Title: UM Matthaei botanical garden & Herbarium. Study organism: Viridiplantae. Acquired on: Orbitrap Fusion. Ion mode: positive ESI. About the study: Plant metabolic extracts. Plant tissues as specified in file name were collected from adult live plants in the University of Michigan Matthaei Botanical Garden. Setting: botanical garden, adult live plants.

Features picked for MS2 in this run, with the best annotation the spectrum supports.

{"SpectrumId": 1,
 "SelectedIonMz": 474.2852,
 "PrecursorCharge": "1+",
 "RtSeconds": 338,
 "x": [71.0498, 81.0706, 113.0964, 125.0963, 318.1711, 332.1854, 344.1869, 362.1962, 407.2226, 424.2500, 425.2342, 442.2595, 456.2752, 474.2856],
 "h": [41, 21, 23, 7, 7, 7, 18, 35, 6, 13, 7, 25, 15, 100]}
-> Ion formula C27H40NO6+; adduct and structure open. Confidence 0.98.
Fragment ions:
474.2856: precursor
456.2752: C27H38NO5+ loss of H2O
442.2595: C26H36NO5+ loss of CH4O
425.2342: C26H33O5+ loss of CH7NO
424.2500: C26H34NO4+ loss of CH6O2
407.2226: C26H31O4+ loss of CH9NO2
362.1962: C20H28NO5+
344.1869: C20H26NO4+
332.1854: C19H26NO4+
318.1711: C18H24NO4+
125.0963: C8H13O+
113.0964: C7H13O+
81.0706: C6H9+
71.0498: C4H7O+

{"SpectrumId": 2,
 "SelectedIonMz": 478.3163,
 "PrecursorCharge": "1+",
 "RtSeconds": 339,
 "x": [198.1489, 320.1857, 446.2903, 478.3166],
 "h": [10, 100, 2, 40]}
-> Ion formula C27H44NO6+; adduct and structure open. Confidence 0.97.
Fragment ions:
478.3166: precursor
320.1857: C18H26NO4+
198.1489: C11H20NO2+

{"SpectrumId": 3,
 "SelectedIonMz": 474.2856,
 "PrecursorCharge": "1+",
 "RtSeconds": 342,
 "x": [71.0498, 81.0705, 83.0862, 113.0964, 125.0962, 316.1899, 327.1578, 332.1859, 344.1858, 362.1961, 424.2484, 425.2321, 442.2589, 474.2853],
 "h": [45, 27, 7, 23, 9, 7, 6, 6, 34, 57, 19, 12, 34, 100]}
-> Ion formula C27H40NO6+; adduct and structure open. Confidence 0.98.
Fragment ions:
474.2853: precursor
442.2589: C26H36NO5+ loss of CH4O
425.2321: C26H33O5+ loss of CH7NO
424.2484: C26H34NO4+ loss of CH6O2
362.1961: C20H28NO5+
344.1858: C20H26NO4+
332.1859: C19H26NO4+
125.0962: C8H13O+
113.0964: C7H13O+
83.0862: C6H11+
81.0705: C6H9+
71.0498: C4H7O+

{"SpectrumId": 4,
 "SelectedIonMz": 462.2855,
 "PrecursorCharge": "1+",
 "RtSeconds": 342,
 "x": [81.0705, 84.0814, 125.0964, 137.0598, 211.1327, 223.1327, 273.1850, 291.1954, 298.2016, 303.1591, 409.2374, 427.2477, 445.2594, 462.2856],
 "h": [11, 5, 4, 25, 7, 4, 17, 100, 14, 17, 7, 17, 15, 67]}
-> Ion formula C26H40NO6+; adduct and structure open. Confidence 0.96.
Fragment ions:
462.2856: precursor
445.2594: C26H37O6+ loss of NH3
427.2477: C26H35O5+ loss of H2O + NH3
409.2374: C26H33O4+ loss of 2 H2O + NH3
303.1591: C18H23O4+
298.2016: C16H28NO4+
291.1954: C18H27O3+
273.1850: C18H25O2+
211.1327: C12H19O3+
137.0598: C8H9O2+
125.0964: C8H13O+
84.0814: C5H10N+
81.0705: C6H9+

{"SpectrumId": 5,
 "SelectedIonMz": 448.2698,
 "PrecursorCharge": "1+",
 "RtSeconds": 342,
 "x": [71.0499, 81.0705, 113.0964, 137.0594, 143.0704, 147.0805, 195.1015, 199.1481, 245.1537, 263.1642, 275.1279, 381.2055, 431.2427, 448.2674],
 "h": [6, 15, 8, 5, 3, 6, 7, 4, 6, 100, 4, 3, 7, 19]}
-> Ion formula C25H38NO6+; adduct and structure open. Confidence 0.97.
Fragment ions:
448.2674: precursor
431.2427: C25H35O6+ loss of NH3
263.1642: C16H23O3+
245.1537: C16H21O2+
195.1015: C11H15O3+
147.0805: C10H11O+
137.0594: C8H9O2+
113.0964: C7H13O+
81.0705: C6H9+
71.0499: C4H7O+

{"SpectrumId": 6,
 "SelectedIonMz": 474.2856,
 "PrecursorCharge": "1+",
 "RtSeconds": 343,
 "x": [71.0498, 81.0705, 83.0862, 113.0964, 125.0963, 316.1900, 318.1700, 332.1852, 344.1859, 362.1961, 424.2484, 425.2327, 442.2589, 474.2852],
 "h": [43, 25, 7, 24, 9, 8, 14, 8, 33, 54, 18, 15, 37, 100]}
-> Ion formula C27H40NO6+; adduct and structure open. Confidence 0.98.
Fragment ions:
474.2852: precursor
442.2589: C26H36NO5+ loss of CH4O
425.2327: C26H33O5+ loss of CH7NO
424.2484: C26H34NO4+ loss of CH6O2
362.1961: C20H28NO5+
344.1859: C20H26NO4+
318.1700: C18H24NO4+
125.0963: C8H13O+
113.0964: C7H13O+
83.0862: C6H11+
81.0705: C6H9+
71.0498: C4H7O+

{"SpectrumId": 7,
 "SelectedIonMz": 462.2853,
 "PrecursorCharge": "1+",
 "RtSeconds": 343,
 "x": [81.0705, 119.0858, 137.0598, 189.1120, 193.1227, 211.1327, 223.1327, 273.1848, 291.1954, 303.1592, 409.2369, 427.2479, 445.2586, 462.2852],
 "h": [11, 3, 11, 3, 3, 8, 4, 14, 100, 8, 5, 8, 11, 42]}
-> Ion formula C26H40NO6+; adduct and structure open. Confidence 0.96.
Fragment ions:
462.2852: precursor
445.2586: C26H37O6+ loss of NH3
427.2479: C26H35O5+ loss of H2O + NH3
409.2369: C26H33O4+ loss of 2 H2O + NH3
303.1592: C18H23O4+
291.1954: C18H27O3+
273.1848: C18H25O2+
223.1327: C13H19O3+
211.1327: C12H19O3+
137.0598: C8H9O2+
81.0705: C6H9+

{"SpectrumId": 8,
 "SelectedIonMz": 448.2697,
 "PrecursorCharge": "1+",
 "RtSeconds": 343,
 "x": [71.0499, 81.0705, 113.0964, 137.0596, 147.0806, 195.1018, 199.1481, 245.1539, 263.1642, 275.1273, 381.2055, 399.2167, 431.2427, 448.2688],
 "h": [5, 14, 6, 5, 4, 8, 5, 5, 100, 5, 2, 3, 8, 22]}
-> Ion formula C25H38NO6+; adduct and structure open. Confidence 0.97.
Fragment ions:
448.2688: precursor
431.2427: C25H35O6+ loss of NH3
275.1273: C16H19O4+
263.1642: C16H23O3+
245.1539: C16H21O2+
199.1481: C15H19+
195.1018: C11H15O3+
147.0806: C10H11O+
137.0596: C8H9O2+
113.0964: C7H13O+
81.0705: C6H9+
71.0499: C4H7O+

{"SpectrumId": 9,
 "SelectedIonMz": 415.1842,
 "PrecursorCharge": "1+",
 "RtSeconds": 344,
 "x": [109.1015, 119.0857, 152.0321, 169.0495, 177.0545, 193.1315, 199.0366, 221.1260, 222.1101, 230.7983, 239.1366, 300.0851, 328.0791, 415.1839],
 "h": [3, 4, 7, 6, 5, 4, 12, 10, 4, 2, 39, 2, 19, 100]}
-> Ion C20H28N2NaO6+, likely [M+Na]+ of C20H28N2O6; structure open. Likely class: Carboxylic acids and derivatives. Confidence 0.99.
Fragment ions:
415.1839: precursor
328.0791: C15H15NNaO6+ loss of C5H13N
300.0851: C14H15NNaO5+
239.1366: C10H20N2NaO3+
222.1101: C10H17NNaO3+
221.1260: C10H18N2NaO2+
199.0366: C10H8NaO3+
193.1315: C9H18N2NaO+
177.0545: C10H9O3+
169.0495: C8H9O4+
152.0321: C5H7NNaO3+
119.0857: C9H11+
109.1015: C8H13+

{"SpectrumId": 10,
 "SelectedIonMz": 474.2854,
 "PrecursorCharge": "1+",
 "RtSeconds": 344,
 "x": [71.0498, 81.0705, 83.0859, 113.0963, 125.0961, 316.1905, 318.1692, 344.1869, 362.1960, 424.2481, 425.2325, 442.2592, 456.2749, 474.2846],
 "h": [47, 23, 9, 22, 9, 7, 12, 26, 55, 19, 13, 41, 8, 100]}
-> Ion formula C27H40NO6+; adduct and structure open. Confidence 0.98.
Fragment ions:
474.2846: precursor
456.2749: C27H38NO5+ loss of H2O
442.2592: C26H36NO5+ loss of CH4O
425.2325: C26H33O5+ loss of CH7NO
424.2481: C26H34NO4+ loss of CH6O2
362.1960: C20H28NO5+
344.1869: C20H26NO4+
316.1905: C19H26NO3+
125.0961: C8H13O+
113.0963: C7H13O+
83.0859: C6H11+
81.0705: C6H9+
71.0498: C4H7O+

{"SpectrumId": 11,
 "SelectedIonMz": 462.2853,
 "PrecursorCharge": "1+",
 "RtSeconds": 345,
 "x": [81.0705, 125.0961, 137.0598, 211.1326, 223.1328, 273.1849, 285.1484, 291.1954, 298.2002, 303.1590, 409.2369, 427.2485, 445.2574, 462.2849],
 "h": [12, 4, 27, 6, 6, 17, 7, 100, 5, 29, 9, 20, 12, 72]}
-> Ion formula C26H40NO6+; adduct and structure open. Confidence 0.96.
Fragment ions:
462.2849: precursor
427.2485: C26H35O5+ loss of H2O + NH3
409.2369: C26H33O4+ loss of 2 H2O + NH3
303.1590: C18H23O4+
291.1954: C18H27O3+
285.1484: C18H21O3+
273.1849: C18H25O2+
223.1328: C13H19O3+
211.1326: C12H19O3+
137.0598: C8H9O2+
81.0705: C6H9+

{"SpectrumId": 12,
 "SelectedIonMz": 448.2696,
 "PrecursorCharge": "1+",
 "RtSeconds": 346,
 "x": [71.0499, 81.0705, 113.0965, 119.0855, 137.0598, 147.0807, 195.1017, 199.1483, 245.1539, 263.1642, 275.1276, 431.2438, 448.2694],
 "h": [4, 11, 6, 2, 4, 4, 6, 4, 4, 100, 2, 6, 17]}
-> Ion formula C25H38NO6+; adduct and structure open. Confidence 0.97.
Fragment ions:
448.2694: precursor
431.2438: C25H35O6+ loss of NH3
263.1642: C16H23O3+
245.1539: C16H21O2+
195.1017: C11H15O3+
147.0807: C10H11O+
137.0598: C8H9O2+
113.0965: C7H13O+
81.0705: C6H9+

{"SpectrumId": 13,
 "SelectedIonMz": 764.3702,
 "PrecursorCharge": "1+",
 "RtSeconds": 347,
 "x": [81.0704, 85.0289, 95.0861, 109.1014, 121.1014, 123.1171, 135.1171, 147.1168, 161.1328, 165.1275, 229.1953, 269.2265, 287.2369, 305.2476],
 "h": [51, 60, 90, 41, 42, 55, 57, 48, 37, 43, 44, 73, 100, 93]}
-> Ion C35H58NO17+, likely [M+NH4]+ of C35H54O17; structure open. Likely class: Prenol lipids. Confidence 0.97.
Fragment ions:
305.2476: C20H33O2+
287.2369: C20H31O+
269.2265: C20H29+
229.1953: C17H25+
165.1275: C11H17O+
161.1328: C12H17+
147.1168: C11H15+
135.1171: C10H15+
123.1171: C9H15+
121.1014: C9H13+
109.1014: C8H13+
95.0861: C7H11+
85.0289: C4H5O2+
81.0704: C6H9+

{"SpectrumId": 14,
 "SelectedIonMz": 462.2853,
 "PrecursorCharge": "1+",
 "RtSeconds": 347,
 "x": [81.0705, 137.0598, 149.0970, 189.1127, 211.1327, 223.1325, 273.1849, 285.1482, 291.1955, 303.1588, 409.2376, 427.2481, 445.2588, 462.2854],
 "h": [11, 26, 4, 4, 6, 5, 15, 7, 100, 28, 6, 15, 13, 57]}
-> Ion formula C26H40NO6+; adduct and structure open. Confidence 0.96.
Fragment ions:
462.2854: precursor
445.2588: C26H37O6+ loss of NH3
427.2481: C26H35O5+ loss of H2O + NH3
409.2376: C26H33O4+ loss of 2 H2O + NH3
303.1588: C18H23O4+
291.1955: C18H27O3+
285.1482: C18H21O3+
273.1849: C18H25O2+
223.1325: C13H19O3+
211.1327: C12H19O3+
149.0970: C10H13O+
137.0598: C8H9O2+
81.0705: C6H9+

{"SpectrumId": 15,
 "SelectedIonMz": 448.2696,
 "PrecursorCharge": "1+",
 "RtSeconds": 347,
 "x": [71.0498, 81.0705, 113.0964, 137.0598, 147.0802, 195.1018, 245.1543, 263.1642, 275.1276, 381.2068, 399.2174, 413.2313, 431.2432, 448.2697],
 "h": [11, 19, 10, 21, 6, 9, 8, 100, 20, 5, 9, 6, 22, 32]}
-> Ion formula C25H38NO6+; adduct and structure open. Confidence 0.97.
Fragment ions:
448.2697: precursor
431.2432: C25H35O6+ loss of NH3
399.2174: C24H31O5+ loss of CH7NO
381.2068: C24H29O4+ loss of CH9NO2
275.1276: C16H19O4+
263.1642: C16H23O3+
245.1543: C16H21O2+
195.1018: C11H15O3+
147.0802: C10H11O+
137.0598: C8H9O2+
113.0964: C7H13O+
81.0705: C6H9+
71.0498: C4H7O+

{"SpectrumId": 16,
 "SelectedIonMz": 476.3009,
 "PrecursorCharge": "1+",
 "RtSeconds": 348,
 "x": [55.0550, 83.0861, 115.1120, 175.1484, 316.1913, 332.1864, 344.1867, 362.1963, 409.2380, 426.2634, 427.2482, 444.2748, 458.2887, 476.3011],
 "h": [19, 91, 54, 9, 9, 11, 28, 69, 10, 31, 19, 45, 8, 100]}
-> Ion formula C27H42NO6+; adduct and structure open. Confidence 0.99.
Fragment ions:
476.3011: precursor
444.2748: C26H38NO5+ loss of CH4O
427.2482: C26H35O5+ loss of CH7NO
426.2634: C26H36NO4+ loss of CH6O2
409.2380: C26H33O4+ loss of CH9NO2
362.1963: C20H28NO5+
344.1867: C20H26NO4+
332.1864: C19H26NO4+
316.1913: C19H26NO3+
175.1484: C13H19+
115.1120: C7H15O+
83.0861: C6H11+
55.0550: C4H7+

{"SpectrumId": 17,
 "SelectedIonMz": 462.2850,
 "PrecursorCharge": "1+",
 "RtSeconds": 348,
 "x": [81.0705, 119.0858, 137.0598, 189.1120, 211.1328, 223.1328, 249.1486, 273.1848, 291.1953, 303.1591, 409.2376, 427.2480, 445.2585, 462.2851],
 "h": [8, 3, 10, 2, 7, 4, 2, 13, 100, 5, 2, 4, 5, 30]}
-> Ion formula C26H40NO6+; adduct and structure open. Confidence 0.96.
Fragment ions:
462.2851: precursor
445.2585: C26H37O6+ loss of NH3
427.2480: C26H35O5+ loss of H2O + NH3
303.1591: C18H23O4+
291.1953: C18H27O3+
273.1848: C18H25O2+
211.1328: C12H19O3+
137.0598: C8H9O2+
81.0705: C6H9+

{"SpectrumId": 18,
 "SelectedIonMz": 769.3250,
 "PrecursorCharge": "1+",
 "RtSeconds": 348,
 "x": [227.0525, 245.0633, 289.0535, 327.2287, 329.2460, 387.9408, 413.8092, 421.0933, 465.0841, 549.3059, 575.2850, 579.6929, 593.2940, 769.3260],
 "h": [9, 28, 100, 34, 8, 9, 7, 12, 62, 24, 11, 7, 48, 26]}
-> Ion C35H54NaO17+, likely [M+Na]+ of C35H54O17; structure open. Confidence 0.92.
Fragment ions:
769.3260: precursor
593.2940: C29H46NaO11+
421.0933: C23H17O8+
329.2460: C20H34NaO2+
289.0535: C9H14NaO9+
245.0633: C8H14NaO7+
227.0525: C8H12NaO6+

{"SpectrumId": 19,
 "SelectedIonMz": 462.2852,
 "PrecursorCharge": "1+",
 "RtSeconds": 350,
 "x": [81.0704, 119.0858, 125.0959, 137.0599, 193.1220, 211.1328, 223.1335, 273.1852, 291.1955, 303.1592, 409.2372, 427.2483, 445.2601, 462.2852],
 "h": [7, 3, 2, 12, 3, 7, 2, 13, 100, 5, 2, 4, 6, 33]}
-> Ion formula C26H40NO6+; adduct and structure open. Confidence 0.96.
Fragment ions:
462.2852: precursor
445.2601: C26H37O6+ loss of NH3
303.1592: C18H23O4+
291.1955: C18H27O3+
273.1852: C18H25O2+
211.1328: C12H19O3+
137.0599: C8H9O2+
81.0704: C6H9+

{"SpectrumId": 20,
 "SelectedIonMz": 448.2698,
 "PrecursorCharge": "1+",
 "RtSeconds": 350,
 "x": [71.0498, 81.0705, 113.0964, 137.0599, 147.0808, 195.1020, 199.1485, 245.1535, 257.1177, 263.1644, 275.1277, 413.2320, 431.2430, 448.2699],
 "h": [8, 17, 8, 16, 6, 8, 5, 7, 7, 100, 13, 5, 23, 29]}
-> Ion formula C25H38NO6+; adduct and structure open. Confidence 0.97.
Fragment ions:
448.2699: precursor
431.2430: C25H35O6+ loss of NH3
413.2320: C25H33O5+ loss of H2O + NH3
275.1277: C16H19O4+
263.1644: C16H23O3+
257.1177: C16H17O3+
245.1535: C16H21O2+
199.1485: C15H19+
195.1020: C11H15O3+
147.0808: C10H11O+
137.0599: C8H9O2+
113.0964: C7H13O+
81.0705: C6H9+
71.0498: C4H7O+

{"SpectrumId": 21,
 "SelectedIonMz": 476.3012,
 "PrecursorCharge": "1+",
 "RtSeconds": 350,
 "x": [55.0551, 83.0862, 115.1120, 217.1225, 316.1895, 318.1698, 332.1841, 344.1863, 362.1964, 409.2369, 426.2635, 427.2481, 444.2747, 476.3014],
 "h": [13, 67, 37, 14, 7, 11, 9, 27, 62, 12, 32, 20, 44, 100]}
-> Ion formula C27H42NO6+; adduct and structure open. Confidence 0.99.
Fragment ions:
476.3014: precursor
444.2747: C26H38NO5+ loss of CH4O
427.2481: C26H35O5+ loss of CH7NO
426.2635: C26H36NO4+ loss of CH6O2
409.2369: C26H33O4+ loss of CH9NO2
362.1964: C20H28NO5+
344.1863: C20H26NO4+
318.1698: C18H24NO4+
217.1225: C14H17O2+
115.1120: C7H15O+
83.0862: C6H11+
55.0551: C4H7+

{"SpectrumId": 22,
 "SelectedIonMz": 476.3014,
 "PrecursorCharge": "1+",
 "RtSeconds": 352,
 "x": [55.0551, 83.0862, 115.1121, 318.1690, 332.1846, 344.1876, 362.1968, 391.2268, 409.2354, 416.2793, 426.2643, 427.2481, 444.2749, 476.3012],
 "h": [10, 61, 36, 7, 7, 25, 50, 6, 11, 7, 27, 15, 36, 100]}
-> Ion formula C27H42NO6+; adduct and structure open. Confidence 0.99.
Fragment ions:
476.3012: precursor
444.2749: C26H38NO5+ loss of CH4O
427.2481: C26H35O5+ loss of CH7NO
426.2643: C26H36NO4+ loss of CH6O2
416.2793: C25H38NO4+ loss of C2H4O2
391.2268: C26H31O3+ loss of CH11NO3
362.1968: C20H28NO5+
115.1121: C7H15O+
83.0862: C6H11+
55.0551: C4H7+

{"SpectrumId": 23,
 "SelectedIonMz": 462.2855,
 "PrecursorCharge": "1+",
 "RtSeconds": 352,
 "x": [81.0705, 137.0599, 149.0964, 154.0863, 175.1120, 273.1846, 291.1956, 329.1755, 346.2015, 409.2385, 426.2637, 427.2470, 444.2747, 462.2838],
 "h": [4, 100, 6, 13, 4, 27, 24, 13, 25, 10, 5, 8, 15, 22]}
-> Tentative composition C26H40NO6+. Confidence 0.81.
Fragment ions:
462.2838: precursor
444.2747: C26H38NO5+ loss of H2O
426.2637: C26H36NO4+ loss of 2 H2O
409.2385: C26H33O4+ loss of 2 H2O + NH3
346.2015: C20H28NO4+
329.1755: C20H25O4+
291.1956: C18H27O3+
273.1846: C18H25O2+
175.1120: C12H15O+
154.0863: C8H12NO2+
149.0964: C10H13O+
137.0599: C8H9O2+
81.0705: C6H9+

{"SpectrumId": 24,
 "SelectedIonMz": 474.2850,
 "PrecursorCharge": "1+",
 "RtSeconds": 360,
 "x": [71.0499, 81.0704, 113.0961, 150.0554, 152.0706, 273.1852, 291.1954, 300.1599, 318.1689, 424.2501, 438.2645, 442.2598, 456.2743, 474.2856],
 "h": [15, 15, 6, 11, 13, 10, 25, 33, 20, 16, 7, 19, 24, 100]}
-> Ion formula C27H40NO6+; adduct and structure open. Confidence 1.00.
Fragment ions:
474.2856: precursor
456.2743: C27H38NO5+ loss of H2O
442.2598: C26H36NO5+ loss of CH4O
438.2645: C27H36NO4+ loss of 2 H2O
424.2501: C26H34NO4+ loss of CH6O2
300.1599: C18H22NO3+
291.1954: C18H27O3+
273.1852: C18H25O2+
152.0706: C8H10NO2+
150.0554: C8H8NO2+
113.0961: C7H13O+
81.0704: C6H9+
71.0499: C4H7O+

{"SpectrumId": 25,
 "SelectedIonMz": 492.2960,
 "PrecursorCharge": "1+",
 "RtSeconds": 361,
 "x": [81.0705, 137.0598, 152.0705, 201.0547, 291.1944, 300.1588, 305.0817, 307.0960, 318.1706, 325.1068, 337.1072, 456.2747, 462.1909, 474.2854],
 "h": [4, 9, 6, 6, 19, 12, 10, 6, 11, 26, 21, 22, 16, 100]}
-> Ion formula C27H42NO7+; adduct and structure open. Confidence 0.98.
Fragment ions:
474.2854: C27H40NO6+ loss of H2O
456.2747: C27H38NO5+ loss of 2 H2O
318.1706: C18H24NO4+
201.0547: C12H9O3+
152.0705: C8H10NO2+
137.0598: C8H9O2+
81.0705: C6H9+

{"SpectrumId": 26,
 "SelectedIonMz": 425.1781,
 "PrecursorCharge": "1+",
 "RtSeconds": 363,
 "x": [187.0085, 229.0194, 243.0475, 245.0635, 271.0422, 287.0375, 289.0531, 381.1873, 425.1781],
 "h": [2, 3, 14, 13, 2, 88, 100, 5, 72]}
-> Ion C19H30NaO9+, likely [M+Na]+ of C19H30O9; structure open. Confidence 0.98.
Chance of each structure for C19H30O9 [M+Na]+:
C=CC(C)(CCC=C(C)C)OC1OC(COC(=O)CC(=O)O)C(O)C(O)C1O, p=49%
CC(C)=CCCC(C)=CCOC1OC(COC(=O)CC(=O)O)C(O)C(O)C1O, p=18%
other, p=33%
Fragment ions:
425.1781: precursor
289.0531: C9H14NaO9+
287.0375: C9H12NaO9+
245.0635: C8H14NaO7+
243.0475: C8H12NaO7+

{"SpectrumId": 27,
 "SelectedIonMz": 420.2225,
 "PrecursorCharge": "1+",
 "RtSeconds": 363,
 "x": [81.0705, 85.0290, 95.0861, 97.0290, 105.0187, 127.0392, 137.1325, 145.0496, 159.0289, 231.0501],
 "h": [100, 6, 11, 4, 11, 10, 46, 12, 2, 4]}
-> Ion C19H34NO9+, likely [M+NH4]+ of C19H30O9; structure open. Confidence 0.98.
Chance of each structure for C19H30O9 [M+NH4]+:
C=CC(C)(CCC=C(C)C)OC1OC(COC(=O)CC(=O)O)C(O)C(O)C1O, p=44%
CC(C)=CCCC(C)=CCOC1OC(COC(=O)CC(=O)O)C(O)C(O)C1O, p=33%
other, p=23%
Fragment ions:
231.0501: C9H11O7+
145.0496: C6H9O4+
137.1325: C10H17+
127.0392: C6H7O3+
105.0187: C3H5O4+
97.0290: C5H5O2+
95.0861: C7H11+
85.0290: C4H5O2+
81.0705: C6H9+

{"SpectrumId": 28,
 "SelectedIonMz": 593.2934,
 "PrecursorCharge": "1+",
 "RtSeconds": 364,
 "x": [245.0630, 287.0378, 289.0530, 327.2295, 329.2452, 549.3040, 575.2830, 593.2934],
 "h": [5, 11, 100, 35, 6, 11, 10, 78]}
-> Ion C29H46NaO11+, likely [M+Na]+ of C29H46O11; structure open. Confidence 0.98.
Fragment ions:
593.2934: precursor
575.2830: C29H44NaO10+ loss of H2O
549.3040: C28H46NaO9+ loss of CO2
329.2452: C20H34NaO2+
327.2295: C20H32NaO2+
289.0530: C9H14NaO9+
287.0378: C9H12NaO9+
245.0630: C8H14NaO7+

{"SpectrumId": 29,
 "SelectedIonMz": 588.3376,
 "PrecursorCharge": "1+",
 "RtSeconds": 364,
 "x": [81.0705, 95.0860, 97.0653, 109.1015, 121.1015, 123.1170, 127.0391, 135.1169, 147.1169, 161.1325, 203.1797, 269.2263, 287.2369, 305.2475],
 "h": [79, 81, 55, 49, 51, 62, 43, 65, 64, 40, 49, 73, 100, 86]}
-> Ion C29H50NO11+, likely [M+NH4]+ of C29H46O11; structure open. Confidence 0.97.
Chance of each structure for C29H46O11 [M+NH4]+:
C=C1C(OC2OC(CO)C(O)C(O)C2O)CC2C(C)(C)C(O)CCC2(C)C1CCC(C)=CCOC(=O)CC(=O)O, p=13%
C=C1C(OC2OC(COC(=O)CC(=O)O)C(O)C(O)C2O)CC2C(C)(C)C(O)CCC2(C)C1CCC(C)=CCO, p=4%
other, p=83%
Fragment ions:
305.2475: C20H33O2+
287.2369: C20H31O+
269.2263: C20H29+
203.1797: C15H23+
161.1325: C12H17+
147.1169: C11H15+
135.1169: C10H15+
127.0391: C6H7O3+
123.1170: C9H15+
121.1015: C9H13+
109.1015: C8H13+
97.0653: C6H9O+
95.0860: C7H11+
81.0705: C6H9+

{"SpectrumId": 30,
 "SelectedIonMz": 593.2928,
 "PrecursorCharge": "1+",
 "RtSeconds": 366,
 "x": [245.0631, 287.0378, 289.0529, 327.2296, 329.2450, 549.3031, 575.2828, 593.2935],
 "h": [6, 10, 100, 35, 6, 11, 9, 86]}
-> Ion C29H46NaO11+, likely [M+Na]+ of C29H46O11; structure open. Likely class: Prenol lipids. Confidence 0.98.
Fragment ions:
593.2935: precursor
575.2828: C29H44NaO10+ loss of H2O
549.3031: C28H46NaO9+ loss of CO2
329.2450: C20H34NaO2+
327.2296: C20H32NaO2+
289.0529: C9H14NaO9+
287.0378: C9H12NaO9+
245.0631: C8H14NaO7+

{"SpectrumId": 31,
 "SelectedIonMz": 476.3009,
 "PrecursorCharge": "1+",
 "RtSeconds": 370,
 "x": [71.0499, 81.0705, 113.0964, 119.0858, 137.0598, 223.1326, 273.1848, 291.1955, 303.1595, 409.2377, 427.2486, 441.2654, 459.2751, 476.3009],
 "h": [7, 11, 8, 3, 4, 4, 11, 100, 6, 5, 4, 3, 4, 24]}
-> Ion formula C27H42NO6+; adduct and structure open. Confidence 0.98.
Fragment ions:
476.3009: precursor
409.2377: C26H33O4+ loss of CH9NO2
303.1595: C18H23O4+
291.1955: C18H27O3+
273.1848: C18H25O2+
113.0964: C7H13O+
81.0705: C6H9+
71.0499: C4H7O+

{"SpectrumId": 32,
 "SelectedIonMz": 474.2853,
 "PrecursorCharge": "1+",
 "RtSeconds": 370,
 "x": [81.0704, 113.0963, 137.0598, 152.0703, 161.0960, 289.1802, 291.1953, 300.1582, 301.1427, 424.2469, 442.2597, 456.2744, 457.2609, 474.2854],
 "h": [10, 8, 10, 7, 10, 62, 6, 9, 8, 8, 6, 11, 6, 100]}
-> Ion formula C27H40NO6+; adduct and structure open. Confidence 0.99.
Fragment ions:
474.2854: precursor
456.2744: C27H38NO5+ loss of H2O
442.2597: C26H36NO5+ loss of CH4O
291.1953: C18H27O3+
289.1802: C18H25O3+
161.0960: C11H13O+
152.0703: C8H10NO2+
137.0598: C8H9O2+
113.0963: C7H13O+
81.0704: C6H9+

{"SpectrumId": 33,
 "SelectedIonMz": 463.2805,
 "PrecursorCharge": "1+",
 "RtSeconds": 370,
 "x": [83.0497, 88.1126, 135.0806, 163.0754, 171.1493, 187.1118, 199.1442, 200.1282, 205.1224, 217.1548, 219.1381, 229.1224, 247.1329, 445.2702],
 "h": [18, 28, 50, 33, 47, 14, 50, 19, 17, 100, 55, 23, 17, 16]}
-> Ion C25H39N2O6+, likely [M+H]+ of C25H38N2O6; structure open. Likely class: Prenol lipids. Confidence 0.87.
Fragment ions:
445.2702: C25H37N2O5+ loss of H2O
247.1329: C15H19O3+
229.1224: C15H17O2+
219.1381: C14H19O2+
217.1548: C10H21N2O3+
205.1224: C13H17O2+
200.1282: C10H18NO3+
199.1442: C10H19N2O2+
187.1118: C13H15O+
171.1493: C9H19N2O+
163.0754: C10H11O2+
135.0806: C9H11O+
88.1126: C5H14N+
83.0497: C5H7O+
